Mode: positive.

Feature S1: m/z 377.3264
89.060(100%) | 195.123(55%) (C8H19O5+) | 133.086(43%) | 151.096(17%) (C6H15O4+) | 90.977(14%) | 184.890(6%) | 196.127(5%) | 177.112(5%) | 107.070(5%) (C4H11O3+) | 240.904(4%) | 346.961(4%) | 369.848(4%) | 289.989(4%) | 119.090(3%)
Interpretation: Likely formula C21H44O5 ([M+H]+, ion C21H45O5+). Likely class: Organooxygen compounds. Estimated probability 0.98. Retention time: 6.3 min.
Chance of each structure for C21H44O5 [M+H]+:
  2-[2-[2-(2-tridecoxyethoxy)ethoxy]ethoxy]ethanol, CCCCCCCCCCCCCOCCOCCOCCOCCO (46%)
  2-[2-[2-[2-(11-methyldodecoxy)ethoxy]ethoxy]ethoxy]ethanol, CC(C)CCCCCCCCCCOCCOCCOCCOCCO (3%)
  none of these (51%)

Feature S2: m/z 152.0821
112.087(100%) | 110.071(57%) (C5H8N3+) | 136.087(55%) | 111.079(55%) | 111.092(42%) | 95.060(39%) (C5H7N2+) | 122.071(38%) (C6H8N3+) | 109.076(27%) (C6H9N2+) | 97.076(21%) (C5H9N2+) | 152.082(20%) (precursor) | 88.004(17%) | 68.050(16%) (C4H6N+) | 70.065(16%) (C4H8N+) | 69.045(16%) (C3H5N2+) | 71.061(15%) (C3H7N2+) | 59.061(14%) (C2H7N2+) | 85.076(13%) (C4H9N2+) | 83.061(13%) (C4H7N2+) | 124.087(13%) (C6H10N3+) | 135.092(12%) | 134.072(11%) (C7H8N3+) | 56.050(11%) (C3H6N+) | 81.045(9%) (C4H5N2+) | 89.002(9%) | 97.010(7%) | 94.065(7%) (C6H8N+) | 115.964(7%) | 82.065(6%) (C5H8N+) | 111.055(6%) (C5H7N2O+) | 72.081(6%) | 126.103(5%) | 98.071(5%) (C4H8N3+) | 84.056(5%) (C3H6N3+) | 58.066(4%) (C3H8N+) | 113.095(4%) | 93.045(4%) (C5H5N2+)
Interpretation: The ion is C7H10N3O+. Estimated probability 1.00. Retention time: 8.1 min.

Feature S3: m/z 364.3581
364.358(100%) (precursor) | 100.112(21%) (C6H14N+) | 151.097(16%) | 83.086(16%) (C6H11+) | 282.279(12%) (C18H36NO+) | 89.060(12%) | 81.070(11%) (C6H9+) | 90.977(11%) | 97.101(8%) (C7H13+) | 317.754(7%) | 135.118(7%) (C10H15+) | 324.797(6%) | 71.086(6%) (C5H11+) | 88.874(6%) | 70.880(6%) | 57.070(5%) (C4H9+)
Interpretation: The ion is C24H46NO+. Estimated probability 0.98. Retention time: 7.5 min.

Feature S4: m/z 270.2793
270.279(100%) (precursor) | 158.154(36%) (C9H20NO+) | 71.086(27%) (C5H11+) | 135.003(22%) | 57.070(21%) (C4H9+) | 161.173(7%) | 147.090(6%) | 259.921(6%) | 168.957(6%) | 73.913(6%) | 93.962(5%)
Interpretation: Likely formula C17H35NO ([M+H]+, ion C17H36NO+). Estimated probability 0.94. Retention time: 6.6 min.
Chance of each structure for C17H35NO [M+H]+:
  N,N-bis(2-ethylhexyl)formamide, CCCCC(CC)CN(C=O)CC(CC)CCCC (24%)
  N-octylnonanamide, CCCCCCCCNC(=O)CCCCCCCC (6%)
  N,N-dioctylformamide, CCCCCCCCN(C=O)CCCCCCCC (4%)
  none of these (66%)

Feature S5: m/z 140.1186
98.071(100%) (C4H8N3+) | 122.072(46%) | 95.060(43%) (C5H7N2+) | 140.119(33%) (precursor) | 99.092(31%) (C5H11N2+) | 116.972(24%) | 100.051(20%) | 97.076(20%) (C5H9N2+) | 82.065(19%) (C5H8N+) | 123.092(15%) (C7H11N2+) | 99.055(13%) | 56.050(11%) (C3H6N+) | 98.097(10%) (C6H12N+) | 58.066(10%) (C3H8N+) | 71.061(8%) (C3H7N2+) | 59.061(8%) (C2H7N2+) | 70.065(8%) (C4H8N+) | 58.029(8%) | 81.045(6%) (C4H5N2+) | 83.061(6%) (C4H7N2+) | 108.068(6%) | 112.087(5%) (C5H10N3+) | 111.092(5%) (C6H11N2+) | 113.071(5%) | 99.075(5%) | 84.081(4%) (C5H10N+) | 98.961(4%) | 99.080(4%) | 68.050(4%) (C4H6N+) | 118.968(4%) | 96.081(4%) | 85.076(4%) | 72.081(4%) | 57.045(4%) | 100.087(3%) | 123.075(3%)
Interpretation: The ion is C7H14N3+. Estimated probability 0.97. Retention time: 8.2 min.

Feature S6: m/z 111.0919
111.092(100%) (precursor) | 58.066(46%) (C3H8N+) | 70.065(42%) (C4H8N+) | 69.045(27%) (C3H5N2+) | 71.049(22%) | 71.061(12%) (C3H7N2+) | 88.004(10%) | 83.061(9%) (C4H7N2+) | 68.050(8%) (C4H6N+) | 95.060(6%) (C5H7N2+) | 97.010(4%) | 89.002(4%) | 85.076(4%) (C4H9N2+) | 94.065(3%) (C6H8N+) | 56.050(2%) (C3H6N+) | 54.034(2%) (C3H4N+) | 84.081(2%) | 59.061(1%) | 96.081(1%)
Interpretation: The ion is C6H11N2+. Estimated probability 0.98. Retention time: 8.2 min.

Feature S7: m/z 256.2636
256.264(100%) (precursor) | 102.091(11%) (C5H12NO+) | 135.117(10%) (C10H15+) | 120.072(7%) | 120.987(7%) | 122.094(6%) | 83.086(5%) (C6H11+)
Interpretation: Likely formula C16H33NO ([M+H]+, ion C16H34NO+). Estimated probability 0.95. Retention time: 6.5 min.
Chance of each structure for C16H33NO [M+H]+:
  Palmitamide, CCCCCCCCCCCCCCCC(N)=O (30%)
  N-(9-methyldecyl)pentanamide, CCCCC(=O)NCCCCCCCCC(C)C (9%)
  N-(3-ethyl-6-methyloctan-3-yl)-2-methylbutanamide, CCC(C)CCC(CC)(CC)NC(=O)C(C)CC (5%)
  none of these (56%)
